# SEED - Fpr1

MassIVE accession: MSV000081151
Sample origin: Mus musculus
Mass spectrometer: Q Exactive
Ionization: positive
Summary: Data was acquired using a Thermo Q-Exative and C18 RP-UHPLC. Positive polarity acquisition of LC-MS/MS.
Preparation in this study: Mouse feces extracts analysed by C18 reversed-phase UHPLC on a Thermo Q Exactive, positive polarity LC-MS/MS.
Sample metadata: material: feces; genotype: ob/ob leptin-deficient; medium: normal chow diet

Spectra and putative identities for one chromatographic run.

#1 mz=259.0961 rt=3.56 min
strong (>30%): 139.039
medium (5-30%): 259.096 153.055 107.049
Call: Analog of Equol (Oc1ccc(C2COc3cc(O)ccc3C2)cc1); mass difference +15.9949, +O. 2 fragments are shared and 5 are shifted. Formula C15H14O4, [M+H]+. The formula is firmer than the structure.
Peaks:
259.096 precursor
153.055 C8H9O3+ (C7H6O lost)
139.039 C7H7O3+ (C8H8O lost)
107.049 C7H7O+ (C8H8O3 lost)

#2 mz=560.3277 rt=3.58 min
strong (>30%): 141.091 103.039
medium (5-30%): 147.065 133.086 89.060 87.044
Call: C24H50NO13+; most likely C24H46O13 as [M+NH4]+. No structure assigned.
Peaks:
147.065 C6H11O4+
141.091 C8H13O2+
133.086 C6H13O3+
103.039 C4H7O3+
89.060 C4H9O2+
87.044 C4H7O2+

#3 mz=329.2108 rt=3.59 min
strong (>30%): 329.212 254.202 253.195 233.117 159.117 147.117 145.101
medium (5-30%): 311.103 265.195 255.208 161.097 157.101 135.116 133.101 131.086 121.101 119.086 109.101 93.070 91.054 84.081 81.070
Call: The ion is best explained as C21H29O3+.
Peaks:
329.212 precursor
265.195 C20H25+ (CH2O2 + H2O lost)
254.202 C19H26+•
253.195 C19H25+ (C2H4O3 lost)
233.117 C14H17O3+ (C7H12 lost)
161.097 C11H13O+ (C10H16O2 lost)
159.117 C12H15+ (C9H14O3 lost)
157.101 C12H13+ (C9H16O3 lost)
147.117 C11H15+ (C10H14O3 lost)
145.101 C11H13+ (C10H16O3 lost)
135.116 C10H15+ (C11H14O3 lost)
133.101 C10H13+ (C11H16O3 lost)
131.086 C10H11+ (C11H18O3 lost)
121.101 C9H13+
119.086 C9H11+
109.101 C8H13+
93.070 C7H9+
91.054 C7H7+
81.070 C6H9+

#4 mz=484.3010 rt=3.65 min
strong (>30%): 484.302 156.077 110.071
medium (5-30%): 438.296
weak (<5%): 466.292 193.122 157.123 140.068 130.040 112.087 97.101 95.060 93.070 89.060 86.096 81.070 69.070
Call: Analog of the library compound (CCCCCCCCCCCC(=O)NC(Cc1c[nH]cn1)C(=O)O); mass difference +146.0579, +C6H10O4. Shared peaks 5, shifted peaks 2. So [M+H]+ of C24H41N3O7. The link is tentative.
Peaks:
484.302 precursor
466.292 C24H40N3O6+ (H2O lost)
438.296 C23H40N3O5+ (CH2O2 lost)
156.077 C6H10N3O2+
112.087 C5H10N3+
110.071 C5H8N3+
95.060 C5H7N2+
81.070 C6H9+

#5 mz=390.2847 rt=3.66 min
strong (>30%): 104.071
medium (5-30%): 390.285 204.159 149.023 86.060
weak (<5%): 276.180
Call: Formula only (level 4): ion C20H40NO6+; adduct uncertain.
Peaks:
390.285 precursor
276.180 C13H26NO5+ (C7H14O lost)
204.159 C10H22NO3+ (C10H18O3 lost)
149.023 C8H5O3+
104.071 C4H10NO2+
86.060 C4H8NO+

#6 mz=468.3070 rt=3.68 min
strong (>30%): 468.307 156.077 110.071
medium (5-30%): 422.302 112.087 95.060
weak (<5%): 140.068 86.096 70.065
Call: C24H42N3O6+; most likely C24H41N3O6 as [M+H]+. No structure assigned.
Peaks:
468.307 precursor
422.302 C23H40N3O4+ (CH2O2 lost)
156.077 C6H10N3O2+
112.087 C5H10N3+
110.071 C5H8N3+
95.060 C5H7N2+
86.096 C5H12N+
70.065 C4H8N+

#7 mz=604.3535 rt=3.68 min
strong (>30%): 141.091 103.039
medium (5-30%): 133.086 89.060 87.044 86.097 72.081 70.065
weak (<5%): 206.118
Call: Composition C26H54NO14+; not identified further.
Peaks:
206.118 C12H16NO2+
141.091 C8H13O2+
133.086 C6H13O3+
103.039 C4H7O3+
89.060 C4H9O2+
87.044 C4H7O2+

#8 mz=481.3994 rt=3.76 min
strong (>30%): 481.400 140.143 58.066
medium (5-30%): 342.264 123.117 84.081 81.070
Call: [M+H]+, C28H52N2O4, CC1(C)CC(OC(=O)CCCCCCCCC(=O)OC2CC(C)(C)NC(C)(C)C2)CC(C)(C)N1, Bis(2,2,6,6-tetramethyl-4-piperidyl)sebacate [level 2].
Peaks:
481.400 precursor
342.264 C19H36NO4+ (piece *OC(=O)CCCCCCCCC(=O)OC1CC(C)(C)NC(C)(C)C1)
140.143 C9H18N+ (piece *C1CC(C)(C)NC(C)(C)C1)
123.117 C9H15+
84.081 C5H10N+ tetrahydropyridinium (piperidine type)
81.070 C6H9+
58.066 C3H8N+

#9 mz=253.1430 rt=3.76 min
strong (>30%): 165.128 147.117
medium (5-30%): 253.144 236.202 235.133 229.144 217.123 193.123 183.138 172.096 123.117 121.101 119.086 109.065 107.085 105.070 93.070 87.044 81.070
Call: Composition C14H21O4+; not identified further.
Peaks:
253.144 precursor
235.133 C14H19O3+ (H2O lost)
217.123 C14H17O2+ (2 H2O lost)
193.123 C12H17O2+ (C2H4O2 lost)
183.138 C11H19O2+ (C3H2O2 lost)
165.128 C11H17O+ (C3H4O3 lost)
147.117 C11H15+ (C3H6O4 lost)
123.117 C9H15+ (C5H6O4 lost)
121.101 C9H13+ (C5H8O4 lost)
119.086 C9H11+ (C5H10O4 lost)
109.065 C7H9O+ (C7H12O3 lost)
107.085 C8H11+ (C6H10O4 lost)
105.070 C8H9+ (C6H12O4 lost)
93.070 C7H9+ (C7H12O4 lost)
87.044 C4H7O2+ (C10H14O2 lost)
81.070 C6H9+ (C8H12O4 lost)

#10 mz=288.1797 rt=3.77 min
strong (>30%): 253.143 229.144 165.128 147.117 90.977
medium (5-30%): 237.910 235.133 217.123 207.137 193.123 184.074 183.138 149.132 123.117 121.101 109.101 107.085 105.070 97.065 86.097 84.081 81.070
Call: C14H26NO5+; most likely C14H22O5 as [M+NH4]+. No structure assigned.
Peaks:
253.143 C14H21O4+ (H2O + NH3 lost)
235.133 C14H19O3+ (2 H2O + NH3 lost)
229.144 C12H21O4+ (C2H5NO lost)
217.123 C14H17O2+ (H9NO3 lost)
207.137 C13H19O2+ (CH7NO3 lost)
193.123 C12H17O2+ (C2H9NO3 lost)
184.074 C9H12O4+•
183.138 C11H19O2+ (C3H7NO3 lost)
165.128 C11H17O+ (C3H9NO4 lost)
149.132 C11H17+ (C3H9NO5 lost)
147.117 C11H15+ (C3H11NO5 lost)
123.117 C9H15+ (C5H11NO5 lost)
121.101 C9H13+ (C5H13NO5 lost)
109.101 C8H13+ (C6H13NO5 lost)
107.085 C8H11+ (C6H15NO5 lost)
105.070 C8H9+ (C6H17NO5 lost)
97.065 C6H9O+ (C8H17NO4 lost)
81.070 C6H9+

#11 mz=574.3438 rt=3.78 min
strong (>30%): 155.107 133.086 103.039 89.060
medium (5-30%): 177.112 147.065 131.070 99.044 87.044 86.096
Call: C25H52NO13+; most likely C25H48O13 as [M+NH4]+. No structure assigned. Likely class: Carboxylic acids and derivatives.
Peaks:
177.112 C8H17O4+
155.107 C9H15O2+
147.065 C6H11O4+
133.086 C6H13O3+
131.070 C6H11O3+
103.039 C4H7O3+
99.044 C5H7O2+
89.060 C4H9O2+
87.044 C4H7O2+

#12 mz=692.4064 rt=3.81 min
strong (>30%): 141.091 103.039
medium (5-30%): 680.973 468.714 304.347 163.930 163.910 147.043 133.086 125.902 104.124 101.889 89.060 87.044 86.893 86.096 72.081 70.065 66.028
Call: The ion is best explained as C30H62NO16+.
Peaks:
147.043 C9H7O2+
141.091 C8H13O2+
133.086 C6H13O3+
103.039 C4H7O3+
89.060 C4H9O2+
87.044 C4H7O2+

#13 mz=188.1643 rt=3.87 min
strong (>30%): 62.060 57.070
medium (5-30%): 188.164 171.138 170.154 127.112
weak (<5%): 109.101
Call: Composition C10H22NO2+; not identified further. Likely class: Organonitrogen compounds.
Peaks:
188.164 precursor
171.138 C10H19O2+ (NH3 lost)
170.154 C10H20NO+ (H2O lost)
127.112 C8H15O+ (C2H7NO lost)
109.101 C8H13+ (C2H9NO2 lost)
62.060 C2H8NO+ (C8H14O lost)
57.070 C4H9+ (C6H13NO2 lost)

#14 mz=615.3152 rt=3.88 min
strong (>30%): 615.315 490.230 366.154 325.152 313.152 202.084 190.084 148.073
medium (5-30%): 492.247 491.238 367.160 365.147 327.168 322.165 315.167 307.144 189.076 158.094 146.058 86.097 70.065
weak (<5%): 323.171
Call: C33H44N4NaO6+; most likely C33H44N4O6 as [M+Na]+. No structure assigned. Likely class: Tetrapyrroles and derivatives.
Chance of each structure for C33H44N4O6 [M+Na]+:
Urobilinogen, CCC1=C(C)C(Cc2[nH]c(Cc3[nH]c(CC4NC(=O)C(C)=C4CC)c(C)c3CCC(=O)O)c(CCC(=O)O)c2C)NC1=O 0.60
CCC1=C(C)C(Cc2[nH]c(Cc3[nH]c(CC4NC(=O)C(CC)=C4C)c(C)c3CCC(=O)O)c(CCC(=O)O)c2C)NC1=O 0.08
other 0.32
Peaks:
615.315 precursor
490.230 C26H33N3NaO5+ (C7H11NO lost)
327.168 C17H24N2NaO3+
323.171 C15H23N4O4+
322.165 C17H24NO5+
307.144 C19H19N2O2+
202.084 C10H13NNaO2+
190.084 C9H13NNaO2+
189.076 C8H13O5+
158.094 C9H13NNa+
148.073 C7H11NNaO+
146.058 C7H9NNaO+
86.097 C5H12N+
70.065 C4H8N+

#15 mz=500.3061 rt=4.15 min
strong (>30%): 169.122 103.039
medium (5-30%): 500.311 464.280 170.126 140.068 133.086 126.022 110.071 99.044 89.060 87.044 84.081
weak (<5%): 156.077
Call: C22H46NO11+; most likely C22H42O11 as [M+NH4]+. No structure assigned. Likely class: Carboxylic acids and derivatives.
Peaks:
500.311 precursor
169.122 C10H17O2+
133.086 C6H13O3+
103.039 C4H7O3+
99.044 C5H7O2+
89.060 C4H9O2+
87.044 C4H7O2+

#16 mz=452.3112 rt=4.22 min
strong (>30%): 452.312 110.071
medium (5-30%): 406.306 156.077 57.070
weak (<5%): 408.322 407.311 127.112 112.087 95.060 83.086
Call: C24H42N3O5+; most likely C24H41N3O5 as [M+H]+. No structure assigned. Likely class: Carboxylic acids and derivatives.
Chance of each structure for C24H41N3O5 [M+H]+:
O=C(O)CCCCCCCCCCCCCCCCC(=O)NC(Cc1cnc[nH]1)C(=O)O (in silico) 0.12
O=C(CCCCCCCC1OC1CCCCCCCCO)NC(Cc1cnc[nH]1)C(=O)O (in silico) 0.04
other 0.84
Peaks:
452.312 precursor
408.322 C23H42N3O3+ (CO2 lost)
406.306 C23H40N3O3+ (CH2O2 lost)
156.077 C6H10N3O2+
127.112 C8H15O+
112.087 C5H10N3+
110.071 C5H8N3+
95.060 C5H7N2+
83.086 C6H11+
57.070 C4H9+

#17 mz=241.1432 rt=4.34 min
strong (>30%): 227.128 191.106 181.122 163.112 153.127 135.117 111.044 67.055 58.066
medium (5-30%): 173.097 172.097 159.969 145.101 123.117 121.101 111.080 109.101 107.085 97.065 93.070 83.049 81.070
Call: Composition C13H21O4+; not identified further.
Chance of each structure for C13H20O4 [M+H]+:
methyl 7-(3-hydroxy-5-oxocyclopenten-1-yl)heptanoate, COC(=O)CCCCCCC1=CC(O)CC1=O 0.09
methyl 7-(2,5-dioxocyclopentyl)heptanoate, COC(=O)CCCCCCC1C(=O)CCC1=O 0.09
methyl 7-(2-methyl-5-oxo-2H-furan-4-yl)heptanoate, COC(=O)CCCCCCC1=CC(C)OC1=O 0.04
methyl 7-(4-hydroxy-5-oxocyclopenten-1-yl)heptanoate, COC(=O)CCCCCCC1=CCC(O)C1=O 0.04
other 0.74
Peaks:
227.128 C12H19O4+ (CH2 lost)
191.106 C12H15O2+ (CH6O2 lost)
181.122 C11H17O2+ (C2H4O2 lost)
173.097 C12H13O+ (CH8O3 lost)
163.112 C11H15O+ (C2H6O3 lost)
153.127 C10H17O+ (C3H4O3 lost)
145.101 C11H13+ (C2H8O4 lost)
135.117 C10H15+ (C3H6O4 lost)
123.117 C9H15+ (C4H6O4 lost)
121.101 C9H13+ (C4H8O4 lost)
111.080 C7H11O+ (C6H10O3 lost)
111.044 C6H7O2+ (C7H14O2 lost)
109.101 C8H13+ (C5H8O4 lost)
107.085 C8H11+ (C5H10O4 lost)
97.065 C6H9O+ (C7H12O3 lost)
93.070 C7H9+ (C6H12O4 lost)
83.049 C5H7O+ (C8H14O3 lost)
81.070 C6H9+ (C7H12O4 lost)
67.055 C5H7+ (C8H14O4 lost)

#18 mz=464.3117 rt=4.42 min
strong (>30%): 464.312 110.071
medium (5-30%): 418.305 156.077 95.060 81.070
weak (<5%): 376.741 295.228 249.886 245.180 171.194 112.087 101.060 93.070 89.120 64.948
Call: Composition C25H42N3O5+; not identified further. Likely class: Carboxylic acids and derivatives.
Peaks:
464.312 precursor
418.305 C24H40N3O3+ (CH2O2 lost)
156.077 C6H10N3O2+
112.087 C5H10N3+
110.071 C5H8N3+
101.060 C5H9O2+
95.060 C5H7N2+
93.070 C7H9+
81.070 C6H9+

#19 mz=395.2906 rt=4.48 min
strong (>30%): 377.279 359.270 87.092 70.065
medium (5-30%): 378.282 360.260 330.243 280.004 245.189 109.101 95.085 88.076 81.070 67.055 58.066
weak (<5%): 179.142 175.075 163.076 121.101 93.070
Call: C22H39N2O4+; most likely C22H38N2O4 as [M+H]+. No structure assigned.
Peaks:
377.279 C22H37N2O3+ (H2O lost)
359.270 C22H35N2O2+ (2 H2O lost)
330.243 C21H32NO2+ (CH7NO2 lost)
245.189 C17H25O+ (C5H14N2O3 lost)
179.142 C12H19O+
175.075 C11H11O2+
163.076 C10H11O2+
121.101 C9H13+
109.101 C8H13+
95.085 C7H11+
93.070 C7H9+
88.076 C4H10NO+
87.092 C4H11N2+
81.070 C6H9+
70.065 C4H8N+
67.055 C5H7+
58.066 C3H8N+

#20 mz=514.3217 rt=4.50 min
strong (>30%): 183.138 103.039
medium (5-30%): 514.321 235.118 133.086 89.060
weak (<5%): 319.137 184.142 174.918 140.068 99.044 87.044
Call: C23H48NO11+; most likely C23H44O11 as [M+NH4]+. No structure assigned.
Peaks:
514.321 precursor
235.118 C10H19O6+
183.138 C11H19O2+
133.086 C6H13O3+
103.039 C4H7O3+
99.044 C5H7O2+
89.060 C4H9O2+
87.044 C4H7O2+

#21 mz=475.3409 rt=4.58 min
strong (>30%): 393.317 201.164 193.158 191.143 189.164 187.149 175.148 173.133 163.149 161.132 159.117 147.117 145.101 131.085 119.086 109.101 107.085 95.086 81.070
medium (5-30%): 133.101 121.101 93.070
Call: Level 3: related to the [M+H]+ ion of ilexgeninA, CC1CCC2(C(=O)O)CCC3(C)C(=CCC4C5(C)CCC(O)C(C)(C(=O)O)C5CCC43C)C2C1(C)O, with -CO (-27.9949 Da). (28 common, 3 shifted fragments) Formula C29H46O5, [M+H]+. Treat the relationship as a lead only.
Peaks:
393.317 C28H41O+ (CH6O4 lost)
201.164 C15H21+
193.158 C13H21O+
191.143 C13H19O+
189.164 C14H21+
187.149 C14H19+
175.148 C13H19+
173.133 C13H17+
163.149 C12H19+
161.132 C12H17+
159.117 C12H15+
147.117 C11H15+
145.101 C11H13+
133.101 C10H13+
131.085 C10H11+
121.101 C9H13+
119.086 C9H11+
109.101 C8H13+
107.085 C8H11+
95.086 C7H11+
93.070 C7H9+
81.070 C6H9+

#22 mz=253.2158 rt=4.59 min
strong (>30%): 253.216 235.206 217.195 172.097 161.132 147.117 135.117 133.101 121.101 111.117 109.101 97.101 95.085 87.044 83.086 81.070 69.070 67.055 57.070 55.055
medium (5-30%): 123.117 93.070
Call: Composition C16H29O2+; not identified further. Likely class: Fatty Acyls.
Peaks:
253.216 precursor
235.206 C16H27O+ (H2O lost)
217.195 C16H25+ (2 H2O lost)
135.117 C10H15+ (C6H14O2 lost)
133.101 C10H13+ (C6H16O2 lost)
123.117 C9H15+ (C7H14O2 lost)
121.101 C9H13+ (C7H16O2 lost)
111.117 C8H15+ (C8H14O2 lost)
109.101 C8H13+ (C8H16O2 lost)
97.101 C7H13+ (C9H16O2 lost)
95.085 C7H11+ (C9H18O2 lost)
93.070 C7H9+ (C9H20O2 lost)
87.044 C4H7O2+ (C12H22 lost)
83.086 C6H11+ (C10H18O2 lost)
81.070 C6H9+ (C10H20O2 lost)
69.070 C5H9+ (C11H20O2 lost)
67.055 C5H7+ (C11H22O2 lost)
57.070 C4H9+ (C12H20O2 lost)
55.055 C4H7+ (C12H22O2 lost)

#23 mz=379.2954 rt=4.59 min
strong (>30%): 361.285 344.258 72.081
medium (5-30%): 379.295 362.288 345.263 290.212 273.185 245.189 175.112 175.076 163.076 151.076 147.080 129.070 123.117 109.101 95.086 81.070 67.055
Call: C22H39N2O3+; most likely C22H38N2O3 as [M+H]+. No structure assigned.
Peaks:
379.295 precursor
361.285 C22H37N2O2+ (H2O lost)
344.258 C22H34NO2+ (H2O + NH3 lost)
290.212 C18H28NO2+ (C4H11NO lost)
245.189 C17H25O+ (C5H14N2O2 lost)
175.112 C12H15O+
175.076 C11H11O2+
163.076 C10H11O2+
151.076 C9H11O2+
147.080 C10H11O+
129.070 C10H9+
123.117 C9H15+
109.101 C8H13+
95.086 C7H11+
81.070 C6H9+
72.081 C4H10N+
67.055 C5H7+

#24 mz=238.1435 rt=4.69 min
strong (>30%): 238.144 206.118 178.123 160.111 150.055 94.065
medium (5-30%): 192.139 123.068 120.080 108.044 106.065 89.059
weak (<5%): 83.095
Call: C13H20NO3+; most likely C13H19NO3 as [M+H]+. No structure assigned.
Peaks:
238.144 precursor
206.118 C12H16NO2+ (CH4O lost)
178.123 C11H16NO+ (C2H4O2 lost)
160.111 C11H14N+ (C2H6O3 lost)
150.055 C8H8NO2+ (C5H12O lost)
123.068 C7H9NO+•
120.080 C8H10N+ (C5H10O3 lost)
108.044 C6H6NO+ (C7H14O2 lost)
106.065 C7H8N+ (C6H12O3 lost)
94.065 C6H8N+ (C7H12O3 lost)

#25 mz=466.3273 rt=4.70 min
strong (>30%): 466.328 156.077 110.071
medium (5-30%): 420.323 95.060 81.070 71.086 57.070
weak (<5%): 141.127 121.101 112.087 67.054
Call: Composition C25H44N3O5+; not identified further.
Peaks:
466.328 precursor
420.323 C24H42N3O3+ (CH2O2 lost)
156.077 C6H10N3O2+
141.127 C9H17O+
121.101 C9H13+
112.087 C5H10N3+
110.071 C5H8N3+
95.060 C5H7N2+
81.070 C6H9+
71.086 C5H11+
67.054 C5H7+
57.070 C4H9+
